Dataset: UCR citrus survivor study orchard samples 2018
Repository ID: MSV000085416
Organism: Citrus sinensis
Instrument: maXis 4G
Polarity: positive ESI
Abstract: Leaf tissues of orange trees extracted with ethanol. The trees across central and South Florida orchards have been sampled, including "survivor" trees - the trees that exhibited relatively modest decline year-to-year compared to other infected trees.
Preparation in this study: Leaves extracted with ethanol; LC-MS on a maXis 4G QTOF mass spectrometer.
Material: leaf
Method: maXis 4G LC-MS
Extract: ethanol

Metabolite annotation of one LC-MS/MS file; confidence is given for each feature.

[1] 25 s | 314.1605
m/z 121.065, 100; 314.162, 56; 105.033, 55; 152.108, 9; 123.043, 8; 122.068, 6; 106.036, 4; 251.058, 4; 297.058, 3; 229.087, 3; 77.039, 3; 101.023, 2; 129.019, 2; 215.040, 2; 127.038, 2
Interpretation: The ion is C15H24NO6+.
Peak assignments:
m/z 105.033 C7H5O+
m/z 121.065 C8H9O+
m/z 123.043 C7H7O2+
m/z 314.162 C15H24NO6+ (precursor)

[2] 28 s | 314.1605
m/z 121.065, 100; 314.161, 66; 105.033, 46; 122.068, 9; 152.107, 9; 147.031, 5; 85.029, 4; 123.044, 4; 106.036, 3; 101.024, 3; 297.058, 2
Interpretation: The ion is C15H24NO6+.
Peak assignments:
m/z 85.029 C4H5O2+
m/z 105.033 C7H5O+
m/z 121.065 C8H9O+
m/z 123.044 C7H7O2+
m/z 152.107 C9H14NO+
m/z 314.161 C15H24NO6+ (precursor)

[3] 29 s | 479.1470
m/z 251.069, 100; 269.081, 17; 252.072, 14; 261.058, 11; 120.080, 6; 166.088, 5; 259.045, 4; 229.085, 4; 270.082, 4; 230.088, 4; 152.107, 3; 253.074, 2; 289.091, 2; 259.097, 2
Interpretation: The ion is C28H24NaO6+. Likely class: Coumarins and derivatives.
Peak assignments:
m/z 229.085 C14H13O3+
m/z 251.069 C14H12NaO3+
m/z 269.081 C16H13O4+

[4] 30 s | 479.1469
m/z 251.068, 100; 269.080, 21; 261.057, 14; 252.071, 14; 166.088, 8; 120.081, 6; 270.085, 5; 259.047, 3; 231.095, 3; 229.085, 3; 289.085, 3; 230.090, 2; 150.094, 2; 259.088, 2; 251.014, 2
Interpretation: The ion is C28H24NaO6+. Likely class: Coumarins and derivatives.
Peak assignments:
m/z 251.068 C14H12NaO3+

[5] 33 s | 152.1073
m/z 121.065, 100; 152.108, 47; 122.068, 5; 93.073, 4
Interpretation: The ion is C9H14NO+.
Peak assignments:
m/z 121.065 C8H9O+ (loss of CH5N)
m/z 152.108 C9H14NO+ (precursor)

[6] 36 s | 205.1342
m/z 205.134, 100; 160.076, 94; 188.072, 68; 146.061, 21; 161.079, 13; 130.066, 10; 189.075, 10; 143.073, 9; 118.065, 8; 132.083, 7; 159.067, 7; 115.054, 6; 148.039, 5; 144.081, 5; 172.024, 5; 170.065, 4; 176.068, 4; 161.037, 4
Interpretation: C12H17N2O+; most likely C12H16N2O as [M+H]+. No structure assigned. Likely class: Indoles and derivatives.
Peak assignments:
m/z 115.054 C9H7+ (loss of C3H10N2O)
m/z 118.065 C8H8N+ (loss of C4H9NO)
m/z 130.066 C9H8N+ (loss of C3H9NO)
m/z 144.081 C10H10N+ (loss of C2H7NO)
m/z 146.061 C9H8NO+ (loss of C3H9N)
m/z 160.076 C10H10NO+ (loss of C2H7N)
m/z 205.134 C12H17N2O+ (precursor)
Chance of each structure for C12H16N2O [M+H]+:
Psilocin, CN(C)CCc1c[nH]c2cccc(O)c12 (30%)
Bufotenine, CN(C)CCc1c[nH]c2ccc(O)cc12 (3%)
something else (67%)

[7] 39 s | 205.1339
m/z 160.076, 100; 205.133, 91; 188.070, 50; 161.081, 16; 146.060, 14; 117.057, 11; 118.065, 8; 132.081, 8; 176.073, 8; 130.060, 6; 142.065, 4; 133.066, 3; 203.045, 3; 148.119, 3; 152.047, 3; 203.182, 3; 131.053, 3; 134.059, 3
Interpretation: C12H17N2O+; most likely C12H16N2O as [M+H]+. No structure assigned. Likely class: Indoles and derivatives.
Peak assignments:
m/z 117.057 C8H7N+•
m/z 118.065 C8H8N+ (loss of C4H9NO)
m/z 132.081 C9H10N+ (loss of C3H7NO)
m/z 142.065 C10H8N+ (loss of C2H9NO)
m/z 146.060 C9H8NO+ (loss of C3H9N)
m/z 160.076 C10H10NO+ (loss of C2H7N)
m/z 205.133 C12H17N2O+ (precursor)
Chance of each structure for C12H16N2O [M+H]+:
Psilocin, CN(C)CCc1c[nH]c2cccc(O)c12 (30%)
Bufotenine, CN(C)CCc1c[nH]c2ccc(O)cc12 (3%)
something else (67%)

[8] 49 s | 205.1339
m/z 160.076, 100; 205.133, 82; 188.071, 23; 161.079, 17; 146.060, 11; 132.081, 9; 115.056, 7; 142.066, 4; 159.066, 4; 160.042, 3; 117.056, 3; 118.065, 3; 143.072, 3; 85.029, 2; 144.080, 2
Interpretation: C12H17N2O+; most likely C12H16N2O as [M+H]+. No structure assigned. Likely class: Indoles and derivatives.
Peak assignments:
m/z 132.081 C9H10N+ (loss of C3H7NO)
m/z 146.060 C9H8NO+ (loss of C3H9N)
m/z 160.076 C10H10NO+ (loss of C2H7N)
m/z 205.133 C12H17N2O+ (precursor)
Chance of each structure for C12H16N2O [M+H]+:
Psilocin, CN(C)CCc1c[nH]c2cccc(O)c12 (30%)
Bufotenine, CN(C)CCc1c[nH]c2ccc(O)cc12 (3%)
something else (67%)

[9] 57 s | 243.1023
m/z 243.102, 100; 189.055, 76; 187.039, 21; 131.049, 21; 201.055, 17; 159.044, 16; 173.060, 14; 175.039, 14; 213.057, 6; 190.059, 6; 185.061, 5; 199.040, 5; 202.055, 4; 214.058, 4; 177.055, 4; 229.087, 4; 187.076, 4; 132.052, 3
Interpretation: The ion is C15H15O3+. Likely class: Coumarins and derivatives.
Peak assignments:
m/z 131.049 C9H7O+
m/z 159.044 C10H7O2+ (loss of C5H8O)
m/z 173.060 C11H9O2+ (loss of C4H6O)
m/z 175.039 C10H7O3+ (loss of C5H8)
m/z 177.055 C10H9O3+ (loss of C5H6)
m/z 187.039 C11H7O3+ (loss of C4H8)
m/z 187.076 C12H11O2+ (loss of C3H4O)
m/z 189.055 C11H9O3+ (loss of C4H6)
m/z 201.055 C12H9O3+ (loss of C3H6)
m/z 243.102 C15H15O3+ (precursor)

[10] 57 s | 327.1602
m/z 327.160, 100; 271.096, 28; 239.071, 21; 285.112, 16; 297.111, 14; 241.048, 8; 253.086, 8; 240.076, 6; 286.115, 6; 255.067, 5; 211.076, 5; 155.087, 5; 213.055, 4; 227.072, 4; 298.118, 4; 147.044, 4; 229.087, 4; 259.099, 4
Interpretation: C20H23O4+; most likely C20H22O4 as [M+H]+. No structure assigned.
Peak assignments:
m/z 147.044 C9H7O2+
m/z 211.076 C14H11O2+
m/z 213.055 C13H9O3+
m/z 239.071 C15H11O3+ (loss of C5H12O)
m/z 253.086 C16H13O3+ (loss of C4H10O)
m/z 271.096 C16H15O4+ (loss of C4H8)
m/z 285.112 C17H17O4+ (loss of C3H6)
m/z 327.160 C20H23O4+ (precursor)
Chance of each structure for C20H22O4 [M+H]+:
Dentatin, C=CC(C)(C)c1c2c(c(OC)c3ccc(=O)oc13)C=CC(C)(C)O2 (29%)
C=CC(C)(C)c1c(OC)c2c(c3ccc(=O)oc13)OC(C)(C)C=C2 (17%)
something else (54%)

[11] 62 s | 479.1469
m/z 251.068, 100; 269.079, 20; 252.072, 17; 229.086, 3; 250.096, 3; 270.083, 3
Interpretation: The ion is C28H24NaO6+. Likely class: Coumarins and derivatives.
Peak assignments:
m/z 251.068 C14H12NaO3+
m/z 269.079 C14H14NaO4+

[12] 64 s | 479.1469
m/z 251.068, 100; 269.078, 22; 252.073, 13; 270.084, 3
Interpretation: The ion is C28H24NaO6+. Likely class: Coumarins and derivatives.
Peak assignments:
m/z 251.068 C14H12NaO3+
m/z 269.078 C14H14NaO4+

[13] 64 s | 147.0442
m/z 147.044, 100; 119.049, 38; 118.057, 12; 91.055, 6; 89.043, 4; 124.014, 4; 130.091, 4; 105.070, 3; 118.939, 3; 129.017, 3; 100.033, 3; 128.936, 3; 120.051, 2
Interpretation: The ion is C9H7O2+.
Peak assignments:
m/z 91.055 C7H7+ (loss of C2O2)
m/z 119.049 C8H7O+ (loss of CO)
m/z 147.044 C9H7O2+ (precursor)

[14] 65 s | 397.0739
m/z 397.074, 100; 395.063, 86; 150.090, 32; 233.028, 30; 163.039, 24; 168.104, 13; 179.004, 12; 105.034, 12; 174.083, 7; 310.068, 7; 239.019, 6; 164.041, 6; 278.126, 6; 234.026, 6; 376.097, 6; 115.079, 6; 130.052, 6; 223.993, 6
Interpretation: Unassigned.

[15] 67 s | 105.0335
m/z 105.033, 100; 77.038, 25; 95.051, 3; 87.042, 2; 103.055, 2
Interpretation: The ion is C7H5O+.
Peak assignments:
m/z 77.038 C6H5+ (loss of CO)
m/z 105.033 C7H5O+ (precursor)
Chance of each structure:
hept-2-en-4,6-diynal, C#CC#CC=CC=O as [M+H]+ (24%)
bicyclo[4.1.0]hepta-1,3,5-trien-7-one, O=c1c2ccccc12 as [M+H]+ (6%)
4-hydroxybenzaldehyde, O=Cc1ccc(O)cc1 as [M+H-H2O]+ (4%)
2-Hydroxybenzaldehyde, O=Cc1ccccc1O as [M+H-H2O]+ (3%)
something else (63%)

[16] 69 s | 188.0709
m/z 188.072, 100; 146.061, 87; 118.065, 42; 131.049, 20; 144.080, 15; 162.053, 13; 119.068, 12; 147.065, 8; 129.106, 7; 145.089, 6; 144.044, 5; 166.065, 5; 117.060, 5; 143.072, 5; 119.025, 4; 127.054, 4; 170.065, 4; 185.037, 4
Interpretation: The ion is C11H10NO2+.
Peak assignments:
m/z 118.065 C8H8N+ (loss of C3H2O2)
m/z 127.054 C10H7+ (loss of CH3NO2)
m/z 131.049 C9H7O+ (loss of C2H3NO)
m/z 144.044 C9H6NO+ (loss of C2H4O)
m/z 144.080 C10H10N+ (loss of CO2)
m/z 146.061 C9H8NO+ (loss of C2H2O)
m/z 188.072 C11H10NO2+ (precursor)

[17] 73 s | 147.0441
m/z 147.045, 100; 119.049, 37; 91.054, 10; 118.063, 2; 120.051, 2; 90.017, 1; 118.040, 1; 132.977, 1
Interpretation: The ion is C9H7O2+.
Peak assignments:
m/z 91.054 C7H7+ (loss of C2O2)
m/z 119.049 C8H7O+ (loss of CO)
m/z 147.045 C9H7O2+ (precursor)

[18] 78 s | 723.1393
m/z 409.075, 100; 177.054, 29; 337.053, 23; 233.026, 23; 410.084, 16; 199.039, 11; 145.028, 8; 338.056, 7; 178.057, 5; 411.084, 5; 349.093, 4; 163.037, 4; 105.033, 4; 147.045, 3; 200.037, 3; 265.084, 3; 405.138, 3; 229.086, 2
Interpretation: Not annotated.

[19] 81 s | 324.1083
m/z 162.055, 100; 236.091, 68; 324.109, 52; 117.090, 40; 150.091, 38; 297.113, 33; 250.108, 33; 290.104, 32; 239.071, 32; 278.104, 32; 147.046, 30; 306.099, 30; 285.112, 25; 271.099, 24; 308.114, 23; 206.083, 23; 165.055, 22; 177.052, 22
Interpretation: The ion is C15H18NO7+.
Peak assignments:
m/z 117.090 C6H13O2+
m/z 150.091 C9H12NO+
m/z 162.055 C9H8NO2+
m/z 165.055 C9H9O3+
m/z 236.091 C12H14NO4+ (loss of C3H4O3)
m/z 250.108 C13H16NO4+ (loss of C2H2O3)
m/z 324.109 C15H18NO7+ (precursor)

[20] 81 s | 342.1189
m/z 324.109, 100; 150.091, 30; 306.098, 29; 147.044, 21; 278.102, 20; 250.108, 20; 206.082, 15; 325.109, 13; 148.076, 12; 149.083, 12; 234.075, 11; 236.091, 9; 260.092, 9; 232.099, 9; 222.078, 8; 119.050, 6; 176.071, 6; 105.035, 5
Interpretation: C15H20NO8+; most likely C15H19NO8 as [M+H]+. No structure assigned.
Peak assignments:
m/z 119.050 C8H7O+
m/z 147.044 C9H7O2+
m/z 148.076 C9H10NO+
m/z 149.083 C9H11NO+•
m/z 150.091 C9H12NO+
m/z 176.071 C10H10NO2+
m/z 236.091 C12H14NO4+
m/z 250.108 C13H16NO4+ (loss of C2H4O4)
m/z 260.092 C14H14NO4+ (loss of CH6O4)
m/z 278.102 C14H16NO5+ (loss of CH2O2 + H2O)
m/z 306.098 C15H16NO6+ (loss of 2 H2O)
m/z 324.109 C15H18NO7+ (loss of H2O)
Chance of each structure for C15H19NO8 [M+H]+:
O=C(O)C(Cc1ccc(O)cc1)N=CC1(O)OCC(O)C(O)C1O (8%)
CN(CC(O)c1cccc(O)c1)C(=O)CC(O)(CC(=O)O)C(=O)O (4%)
something else (88%)

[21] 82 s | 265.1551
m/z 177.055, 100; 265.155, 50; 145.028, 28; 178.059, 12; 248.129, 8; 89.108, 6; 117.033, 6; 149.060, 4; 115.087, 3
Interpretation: [M+H]+, C14H20N2O3, COc1cc(C=CC(=O)NCCCCN)ccc1O, Feruloylputrescine [level 2]. Compound class: Phenylpropanoids and polyketides > Cinnamic acids and derivatives.
Peak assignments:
m/z 89.108 C4H13N2+
m/z 115.087 C5H11N2O+
m/z 117.033 C8H5O+
m/z 145.028 C9H5O2+
m/z 149.060 C9H9O2+
m/z 177.055 C10H9O3+ feruloyl acylium
m/z 248.129 C14H18NO3+ (loss of NH3)
m/z 265.155 C14H21N2O3+ (precursor)

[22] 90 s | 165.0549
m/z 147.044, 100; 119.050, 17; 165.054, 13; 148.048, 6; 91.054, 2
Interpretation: The ion is C9H9O3+. Likely class: Cinnamic acids and derivatives.
Peak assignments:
m/z 119.050 C8H7O+ (loss of CH2O2)
m/z 147.044 C9H7O2+ (loss of H2O)
m/z 165.054 C9H9O3+ (precursor)

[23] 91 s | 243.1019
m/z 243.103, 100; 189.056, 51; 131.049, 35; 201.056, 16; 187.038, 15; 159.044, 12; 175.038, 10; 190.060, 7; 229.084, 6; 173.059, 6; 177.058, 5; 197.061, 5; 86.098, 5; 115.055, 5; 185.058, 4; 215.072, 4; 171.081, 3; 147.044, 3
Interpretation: The ion is C15H15O3+. Likely class: Coumarins and derivatives.
Peak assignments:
m/z 115.055 C9H7+
m/z 131.049 C9H7O+
m/z 147.044 C9H7O2+ (loss of C6H8O)
m/z 159.044 C10H7O2+ (loss of C5H8O)
m/z 171.081 C12H11O+ (loss of C3H4O2)
m/z 173.059 C11H9O2+ (loss of C4H6O)
m/z 187.038 C11H7O3+ (loss of C4H8)
m/z 189.056 C11H9O3+ (loss of C4H6)
m/z 201.056 C12H9O3+ (loss of C3H6)
m/z 243.103 C15H15O3+ (precursor)

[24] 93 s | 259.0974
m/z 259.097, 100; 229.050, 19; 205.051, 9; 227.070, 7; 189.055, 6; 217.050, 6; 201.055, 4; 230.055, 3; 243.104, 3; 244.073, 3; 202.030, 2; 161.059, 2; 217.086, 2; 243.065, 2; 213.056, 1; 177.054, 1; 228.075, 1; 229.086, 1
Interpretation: C15H15O4+; most likely C15H14O4 as [M+H]+. No structure assigned. Likely class: Coumarins and derivatives.
Peak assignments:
m/z 177.054 C10H9O3+ (loss of C5H6O)
m/z 189.055 C11H9O3+ (loss of C4H6O)
m/z 201.055 C12H9O3+ (loss of C3H6O)
m/z 213.056 C13H9O3+ (loss of C2H6O)
m/z 217.050 C12H9O4+ (loss of C3H6)
m/z 217.086 C13H13O3+ (loss of C2H2O)
m/z 227.070 C14H11O3+ (loss of CH4O)
m/z 229.050 C13H9O4+ (loss of C2H6)
m/z 229.086 C14H13O3+ (loss of CH2O)
m/z 243.065 C14H11O4+ (loss of CH4)
m/z 244.073 C14H12O4+•
m/z 259.097 C15H15O4+ (precursor)
Chance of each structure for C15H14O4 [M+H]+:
Xanthoxyletin, COc1c2c(cc3oc(=O)ccc13)OC(C)(C)C=C2 (24%)
5-Methoxyseselin, COc1cc2c(c3oc(=O)ccc13)C=CC(C)(C)O2 (7%)
something else (69%)

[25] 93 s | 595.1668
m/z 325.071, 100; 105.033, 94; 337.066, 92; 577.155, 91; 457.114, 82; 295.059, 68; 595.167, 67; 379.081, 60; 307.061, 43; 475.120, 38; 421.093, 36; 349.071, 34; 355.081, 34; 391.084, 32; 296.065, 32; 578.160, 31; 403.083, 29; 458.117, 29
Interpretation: [M+H]+, C27H30O15, O=c1cc(-c2ccc(O)cc2)oc2c(C3OC(CO)C(O)C(O)C3O)c(O)c(C3OC(CO)C(O)C(O)C3O)c(O)c12, Vicenin 2 [level 2] The isomer 5,7-dihydroxy-3-(4-hydroxyphenyl)-6,8-bis[3,4,5-trihydroxy-6-(hydroxymethyl)oxan-2-yl]chromen-4-one (O=c1c(-c2ccc(O)cc2)coc2c(C3OC(CO)C(O)C(O)C3O)c(O)c(C3OC(CO)C(O)C(O)C3O)c(O)c12) fits about as well. Belongs to Phenylpropanoids and polyketides > Flavonoids.
Peak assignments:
m/z 307.061 C18H11O5+
m/z 325.071 C18H13O6+
m/z 355.081 C19H15O7+
m/z 457.114 C23H21O10+
m/z 577.155 C27H29O14+ (loss of H2O)
m/z 595.167 C27H31O15+ (precursor)

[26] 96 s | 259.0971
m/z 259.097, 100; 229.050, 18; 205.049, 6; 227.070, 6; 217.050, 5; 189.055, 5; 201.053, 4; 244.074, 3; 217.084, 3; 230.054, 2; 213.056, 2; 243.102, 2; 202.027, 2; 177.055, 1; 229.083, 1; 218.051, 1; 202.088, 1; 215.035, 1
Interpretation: The ion is C15H15O4+. Likely class: Coumarins and derivatives.
Peak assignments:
m/z 177.055 C10H9O3+ (loss of C5H6O)
m/z 189.055 C11H9O3+ (loss of C4H6O)
m/z 205.049 C11H9O4+ (loss of C4H6)
m/z 215.035 C12H7O4+ (loss of C3H8)
m/z 217.050 C12H9O4+ (loss of C3H6)
m/z 227.070 C14H11O3+ (loss of CH4O)
m/z 229.050 C13H9O4+ (loss of C2H6)
m/z 244.074 C14H12O4+•
m/z 259.097 C15H15O4+ (precursor)

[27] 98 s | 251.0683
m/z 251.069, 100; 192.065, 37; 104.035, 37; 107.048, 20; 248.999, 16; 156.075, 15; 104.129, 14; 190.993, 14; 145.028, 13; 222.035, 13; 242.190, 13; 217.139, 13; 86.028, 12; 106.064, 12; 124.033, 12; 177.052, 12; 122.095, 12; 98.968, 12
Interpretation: Unknown.

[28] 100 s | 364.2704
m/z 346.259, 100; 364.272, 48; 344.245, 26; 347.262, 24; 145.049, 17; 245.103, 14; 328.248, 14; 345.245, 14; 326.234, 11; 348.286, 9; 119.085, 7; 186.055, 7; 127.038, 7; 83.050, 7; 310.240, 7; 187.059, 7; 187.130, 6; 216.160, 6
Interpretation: C18H38NO6+; most likely C18H37NO6 as [M+H]+. No structure assigned.
Peak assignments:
m/z 119.085 C9H11+
m/z 127.038 C6H7O3+
m/z 145.049 C6H9O4+
m/z 216.160 C11H22NO3+
m/z 328.248 C18H34NO4+ (loss of 2 H2O)
m/z 346.259 C18H36NO5+ (loss of H2O)
m/z 364.272 C18H38NO6+ (precursor)
Chance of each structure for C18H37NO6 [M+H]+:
OCCCC(O)CCCCCCCCC(O)C1NC(CO)C(O)C1O (11%)
OCCCC(O)C(O)CCCCCCCCC1NC(CO)C(O)C1O (4%)
OCCCCC(O)CCCCCCCC(O)C1NC(CO)C(O)C1O (in silico) (4%)
something else (81%)

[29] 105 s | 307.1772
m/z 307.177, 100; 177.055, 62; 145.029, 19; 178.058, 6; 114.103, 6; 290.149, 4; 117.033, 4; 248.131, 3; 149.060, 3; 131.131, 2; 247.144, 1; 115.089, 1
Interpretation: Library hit: Feruloyl agmatine; C15H22N4O3; [M+H]+; COc1cc(C=CC(=O)NCCCCN=C(N)N)ccc1O. Compound class: Phenylpropanoids and polyketides / Cinnamic acids and derivatives.
Peak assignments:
m/z 114.103 C5H12N3+
m/z 117.033 C8H5O+
m/z 145.029 C9H5O2+
m/z 149.060 C9H9O2+
m/z 177.055 C10H9O3+ feruloyl acylium
m/z 247.144 C14H19N2O2+ (loss of CH4N2O)
m/z 290.149 C15H20N3O3+ (loss of NH3)
m/z 307.177 C15H23N4O3+ (precursor)
